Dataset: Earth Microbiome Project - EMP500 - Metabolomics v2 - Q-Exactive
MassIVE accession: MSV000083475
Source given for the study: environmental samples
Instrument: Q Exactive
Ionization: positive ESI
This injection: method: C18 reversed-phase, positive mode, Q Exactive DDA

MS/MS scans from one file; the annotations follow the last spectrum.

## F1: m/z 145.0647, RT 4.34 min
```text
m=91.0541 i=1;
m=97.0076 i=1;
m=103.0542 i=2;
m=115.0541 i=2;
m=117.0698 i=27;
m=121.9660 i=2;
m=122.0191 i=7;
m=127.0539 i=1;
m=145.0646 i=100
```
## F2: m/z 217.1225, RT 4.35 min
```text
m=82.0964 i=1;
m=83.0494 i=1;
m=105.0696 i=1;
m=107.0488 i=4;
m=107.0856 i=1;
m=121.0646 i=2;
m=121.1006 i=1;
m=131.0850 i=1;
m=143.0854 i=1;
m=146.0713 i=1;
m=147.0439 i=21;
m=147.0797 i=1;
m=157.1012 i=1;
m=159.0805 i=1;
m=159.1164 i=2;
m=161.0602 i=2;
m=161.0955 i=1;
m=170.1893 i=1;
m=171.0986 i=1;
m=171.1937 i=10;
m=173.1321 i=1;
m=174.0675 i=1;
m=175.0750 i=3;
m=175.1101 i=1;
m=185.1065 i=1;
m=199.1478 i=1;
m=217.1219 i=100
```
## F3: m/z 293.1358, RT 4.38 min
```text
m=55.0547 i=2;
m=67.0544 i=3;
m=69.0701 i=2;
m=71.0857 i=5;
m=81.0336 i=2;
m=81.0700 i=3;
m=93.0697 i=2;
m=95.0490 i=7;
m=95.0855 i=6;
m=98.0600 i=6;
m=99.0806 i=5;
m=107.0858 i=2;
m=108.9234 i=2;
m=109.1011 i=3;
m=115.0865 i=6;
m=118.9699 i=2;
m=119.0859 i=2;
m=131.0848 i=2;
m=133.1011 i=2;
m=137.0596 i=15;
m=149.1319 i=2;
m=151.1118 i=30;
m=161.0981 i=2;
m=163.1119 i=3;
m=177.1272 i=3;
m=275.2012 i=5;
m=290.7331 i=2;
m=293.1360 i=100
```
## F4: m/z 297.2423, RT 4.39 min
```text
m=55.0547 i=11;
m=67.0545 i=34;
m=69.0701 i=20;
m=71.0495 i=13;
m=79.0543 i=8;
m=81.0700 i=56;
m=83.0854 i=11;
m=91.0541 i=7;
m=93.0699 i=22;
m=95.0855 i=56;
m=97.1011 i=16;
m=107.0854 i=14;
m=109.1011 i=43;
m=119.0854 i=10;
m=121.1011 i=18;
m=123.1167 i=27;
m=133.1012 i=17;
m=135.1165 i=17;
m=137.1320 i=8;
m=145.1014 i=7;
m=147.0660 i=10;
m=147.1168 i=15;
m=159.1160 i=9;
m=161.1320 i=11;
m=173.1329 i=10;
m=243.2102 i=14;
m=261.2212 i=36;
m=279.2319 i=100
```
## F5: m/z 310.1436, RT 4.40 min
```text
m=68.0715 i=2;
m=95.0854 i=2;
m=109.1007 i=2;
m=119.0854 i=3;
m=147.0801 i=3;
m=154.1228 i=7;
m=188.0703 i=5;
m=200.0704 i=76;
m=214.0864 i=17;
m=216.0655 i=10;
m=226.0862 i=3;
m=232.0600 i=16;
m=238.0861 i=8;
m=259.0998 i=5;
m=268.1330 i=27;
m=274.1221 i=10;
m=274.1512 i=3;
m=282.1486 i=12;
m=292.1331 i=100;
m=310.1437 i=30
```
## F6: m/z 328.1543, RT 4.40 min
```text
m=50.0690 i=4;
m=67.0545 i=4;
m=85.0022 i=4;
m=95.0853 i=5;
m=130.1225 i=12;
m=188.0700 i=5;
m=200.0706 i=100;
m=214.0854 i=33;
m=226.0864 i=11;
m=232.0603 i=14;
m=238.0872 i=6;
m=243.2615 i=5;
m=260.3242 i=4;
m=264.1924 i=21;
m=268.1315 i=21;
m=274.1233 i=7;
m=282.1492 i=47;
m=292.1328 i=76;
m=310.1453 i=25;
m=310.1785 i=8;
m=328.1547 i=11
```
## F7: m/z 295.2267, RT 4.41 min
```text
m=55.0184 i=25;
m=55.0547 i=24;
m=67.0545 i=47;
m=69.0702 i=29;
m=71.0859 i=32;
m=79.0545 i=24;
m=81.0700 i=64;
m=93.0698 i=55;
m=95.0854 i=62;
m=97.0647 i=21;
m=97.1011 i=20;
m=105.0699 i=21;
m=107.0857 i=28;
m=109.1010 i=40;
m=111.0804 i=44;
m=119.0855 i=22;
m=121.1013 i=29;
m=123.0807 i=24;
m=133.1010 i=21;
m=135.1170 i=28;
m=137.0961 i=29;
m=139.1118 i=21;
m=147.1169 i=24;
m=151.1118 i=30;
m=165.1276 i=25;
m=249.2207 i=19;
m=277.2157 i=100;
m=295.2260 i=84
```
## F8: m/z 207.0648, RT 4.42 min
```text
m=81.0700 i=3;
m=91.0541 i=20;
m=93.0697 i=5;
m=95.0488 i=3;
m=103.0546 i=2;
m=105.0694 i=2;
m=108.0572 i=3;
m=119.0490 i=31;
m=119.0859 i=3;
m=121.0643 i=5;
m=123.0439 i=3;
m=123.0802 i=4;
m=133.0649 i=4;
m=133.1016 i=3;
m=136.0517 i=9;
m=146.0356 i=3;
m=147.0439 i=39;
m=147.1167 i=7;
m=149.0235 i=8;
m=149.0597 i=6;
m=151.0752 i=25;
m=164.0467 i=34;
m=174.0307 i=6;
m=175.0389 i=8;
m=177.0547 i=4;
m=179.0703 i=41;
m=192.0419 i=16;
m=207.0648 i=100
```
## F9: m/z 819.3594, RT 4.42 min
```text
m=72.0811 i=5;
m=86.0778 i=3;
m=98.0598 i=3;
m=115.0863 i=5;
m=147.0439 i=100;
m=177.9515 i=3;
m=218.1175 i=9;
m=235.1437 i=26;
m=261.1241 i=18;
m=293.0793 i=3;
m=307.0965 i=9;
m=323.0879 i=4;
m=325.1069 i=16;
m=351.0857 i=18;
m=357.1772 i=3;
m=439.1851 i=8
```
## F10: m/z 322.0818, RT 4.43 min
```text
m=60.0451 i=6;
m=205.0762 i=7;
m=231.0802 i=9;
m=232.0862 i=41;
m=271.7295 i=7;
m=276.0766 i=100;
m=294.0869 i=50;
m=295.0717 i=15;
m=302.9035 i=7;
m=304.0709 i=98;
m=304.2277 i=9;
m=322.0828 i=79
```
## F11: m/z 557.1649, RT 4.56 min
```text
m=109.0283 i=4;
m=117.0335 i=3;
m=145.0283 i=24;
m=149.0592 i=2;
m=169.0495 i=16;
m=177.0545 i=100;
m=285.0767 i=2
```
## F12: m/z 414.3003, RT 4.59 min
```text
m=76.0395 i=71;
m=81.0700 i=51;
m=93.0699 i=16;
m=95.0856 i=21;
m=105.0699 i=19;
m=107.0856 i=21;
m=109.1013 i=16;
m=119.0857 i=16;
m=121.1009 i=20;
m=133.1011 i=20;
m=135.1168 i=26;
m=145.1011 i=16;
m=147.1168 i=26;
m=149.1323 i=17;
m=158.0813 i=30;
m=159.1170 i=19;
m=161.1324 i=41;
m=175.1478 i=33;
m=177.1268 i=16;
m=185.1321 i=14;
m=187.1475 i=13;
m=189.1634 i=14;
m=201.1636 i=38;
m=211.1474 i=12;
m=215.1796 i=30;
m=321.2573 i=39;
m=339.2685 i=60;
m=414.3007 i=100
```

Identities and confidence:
F1 (145.0647): Ion formula C10H9O+; adduct and structure open. (p = 1.00).
Peak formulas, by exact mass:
- 103.0542 C8H7+
- 115.0541 C9H7+
- 117.0698 C9H9+
- 127.0539 C10H7+
- 145.0646 C10H9O+ (precursor)
F2 (217.1225): Ion formula C14H17O2+; adduct and structure open. (p = 0.97).
Peak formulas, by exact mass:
- 83.0494 C5H7O+
- 105.0696 C8H9+
- 107.0488 C7H7O+
- 107.0856 C8H11+
- 121.0646 C8H9O+
- 121.1006 C9H13+
- 131.0850 C10H11+
- 143.0854 C11H11+
- 147.0439 C9H7O2+
- 147.0797 C10H11O+
- 157.1012 C12H13+
- 159.0805 C11H11O+
- 159.1164 C12H15+
- 161.0602 C10H9O2+
- 161.0955 C11H13O+
- 173.1321 C13H17+
- 175.0750 C11H11O2+
- 217.1219 C14H17O2+ (precursor)
F3 (293.1358): Ion formula C14H22NaO5+; adduct and structure open. This ion alone may not settle the call. (p = 0.95).
Peak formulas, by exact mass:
- 55.0547 C4H7+
- 67.0544 C5H7+
- 69.0701 C5H9+
- 71.0857 C5H11+
- 81.0336 C5H5O+
- 81.0700 C6H9+
- 93.0697 C7H9+
- 95.0490 C6H7O+
- 95.0855 C7H11+
- 99.0806 C6H11O+
- 107.0858 C8H11+
- 109.1011 C8H13+
- 119.0859 C9H11+
- 131.0848 C10H11+
- 133.1011 C10H13+
- 137.0596 C8H9O2+
- 149.1319 C11H17+
- 151.1118 C10H15O+
- 163.1119 C11H15O+
- 177.1272 C12H17O+
- 293.1360 C14H22NaO5+ (precursor)
F4 (297.2423): Ion formula C18H33O3+; adduct and structure open. (p = 1.00).
Peak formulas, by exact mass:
- 55.0547 C4H7+
- 67.0545 C5H7+
- 69.0701 C5H9+
- 71.0495 C4H7O+
- 79.0543 C6H7+
- 81.0700 C6H9+
- 83.0854 C6H11+
- 91.0541 C7H7+
- 93.0699 C7H9+
- 95.0855 C7H11+
- 97.1011 C7H13+
- 107.0854 C8H11+
- 109.1011 C8H13+
- 119.0854 C9H11+
- 121.1011 C9H13+
- 123.1167 C9H15+
- 133.1012 C10H13+
- 135.1165 C10H15+
- 137.1320 C10H17+
- 145.1014 C11H13+
- 147.1168 C11H15+
- 159.1160 C12H15+
- 161.1320 C12H17+
- 243.2102 C18H27+
- 261.2212 C18H29O+
- 279.2319 C18H31O2+
F5 (310.1436): Ion formula C19H20NO3+; adduct and structure open. Class: Pyridines and derivatives.
Peak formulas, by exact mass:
- 188.0703 C11H10NO2+
- 200.0704 C12H10NO2+
- 214.0864 C13H12NO2+
- 216.0655 C12H10NO3+
- 238.0861 C15H12NO2+
- 268.1330 C17H18NO2+
- 274.1221 C19H16NO+
- 282.1486 C18H20NO2+
- 292.1331 C19H18NO2+
- 310.1437 C19H20NO3+ (precursor)
F6 (328.1543): Likely formula C19H21NO4 ([M+H]+, ion C19H22NO4+). Class: Pyridines and derivatives. (p = 0.96).
Chance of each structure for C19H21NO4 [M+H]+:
- CC(=CC1(C)c2c(O)ncc(-c3ccccc3)c2OC1O)C(C)O 0.15
- Citridone H, CC=C(C)C1Oc2[nH]cc(-c3ccccc3)c(=O)c2C(O)C1(C)O 0.09
- CC(=CCO)C1Oc2[nH]cc(-c3ccccc3)c(=O)c2C1(C)CO 0.06
- Citridone I, CC=C(C)C(O)C1(C)c2c(c(-c3ccccc3)c[nH]c2=O)OC1O 0.05
- something else 0.65
Peak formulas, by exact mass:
- 95.0853 C7H11+
- 130.1225 C7H16NO+
- 188.0700 C11H10NO2+
- 200.0706 C12H10NO2+
- 214.0854 C13H12NO2+
- 226.0864 C14H12NO2+
- 232.0603 C12H10NO4+
- 274.1233 C19H16NO+
- 282.1492 C18H20NO2+
- 292.1328 C19H18NO2+
- 328.1547 C19H22NO4+ (precursor)
F7 (295.2267): Ion formula C18H31O3+; adduct and structure open.
Peak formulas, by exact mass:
- 55.0184 C3H3O+
- 55.0547 C4H7+
- 67.0545 C5H7+
- 69.0702 C5H9+
- 71.0859 C5H11+
- 79.0545 C6H7+
- 81.0700 C6H9+
- 93.0698 C7H9+
- 95.0854 C7H11+
- 97.0647 C6H9O+
- 97.1011 C7H13+
- 105.0699 C8H9+
- 107.0857 C8H11+
- 109.1010 C8H13+
- 111.0804 C7H11O+
- 119.0855 C9H11+
- 121.1013 C9H13+
- 123.0807 C8H11O+
- 133.1010 C10H13+
- 135.1170 C10H15+
- 137.0961 C9H13O+
- 139.1118 C9H15O+
- 147.1169 C11H15+
- 151.1118 C10H15O+
- 165.1276 C11H17O+
- 249.2207 C17H29O+
- 277.2157 C18H29O2+
- 295.2260 C18H31O3+ (precursor)
F8 (207.0648): Likely formula C11H10O4 ([M+H]+, ion C11H11O4+).
Peak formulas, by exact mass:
- 91.0541 C7H7+
- 93.0697 C7H9+
- 95.0488 C6H7O+
- 103.0546 C8H7+
- 105.0694 C8H9+
- 119.0490 C8H7O+
- 119.0859 C9H11+
- 121.0643 C8H9O+
- 123.0439 C7H7O2+
- 123.0802 C8H11O+
- 133.0649 C9H9O+
- 136.0517 C8H8O2+•
- 147.0439 C9H7O2+
- 149.0235 C8H5O3+
- 149.0597 C9H9O2+
- 151.0752 C9H11O2+
- 164.0467 C9H8O3+•
- 174.0307 C10H6O3+•
- 175.0389 C10H7O3+
- 177.0547 C10H9O3+
- 179.0703 C10H11O3+
- 192.0419 C10H8O4+•
- 207.0648 C11H11O4+ (precursor)
F9 (819.3594): No confident match or formula.
F10 (322.0818): Likely formula C17H11N3O4 ([M+H]+, ion C17H12N3O4+).
Chance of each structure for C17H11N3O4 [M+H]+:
- O=C(O)c1cccc(-c2cccc(-c3cccc(C(=O)O)n3)n2)n1 0.26
- 2,6-dipyridin-2-ylpyridine-3,4-dicarboxylic acid, O=C(O)c1cc(-c2ccccn2)nc(-c2ccccn2)c1C(=O)O 0.09
- O=Nc1c(-c2c(O)[nH]c3ccccc23)[nH]c2ccc(C(=O)O)cc12 0.06
- O=C(O)c1ccc(-c2cccc(-c3ccc(C(=O)O)cn3)n2)nc1 0.05
- O=C(O)c1ccnc(-c2cc(C(=O)O)cc(-c3ccccn3)n2)c1 0.04
- something else 0.50
Peak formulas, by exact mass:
- 205.0762 C14H9N2+
- 232.0862 C15H10N3+
- 276.0766 C16H10N3O2+
- 294.0869 C16H12N3O3+
- 295.0717 C16H11N2O4+
- 304.0709 C17H10N3O3+
- 322.0828 C17H12N3O4+ (precursor)
F11 (557.1649): Ion formula C28H29O12+; adduct and structure open. Class: Cinnamic acids and derivatives.
Peak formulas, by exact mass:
- 145.0283 C9H5O2+
- 169.0495 C8H9O4+
- 177.0545 C10H9O3+
F12 (414.3003): Ion formula C26H40NO3+; adduct and structure open. Class: Steroids and steroid derivatives. (p = 1.00).
Peak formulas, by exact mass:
- 76.0395 C2H6NO2+
- 81.0700 C6H9+
- 93.0699 C7H9+
- 95.0856 C7H11+
- 105.0699 C8H9+
- 107.0856 C8H11+
- 109.1013 C8H13+
- 119.0857 C9H11+
- 121.1009 C9H13+
- 133.1011 C10H13+
- 135.1168 C10H15+
- 145.1011 C11H13+
- 147.1168 C11H15+
- 149.1323 C11H17+
- 158.0813 C7H12NO3+
- 159.1170 C12H15+
- 161.1324 C12H17+
- 175.1478 C13H19+
- 177.1268 C12H17O+
- 185.1321 C14H17+
- 187.1475 C14H19+
- 189.1634 C14H21+
- 201.1636 C15H21+
- 211.1474 C16H19+
- 215.1796 C16H23+
- 321.2573 C24H33+
- 339.2685 C24H35O+
- 414.3007 C26H40NO3+ (precursor)
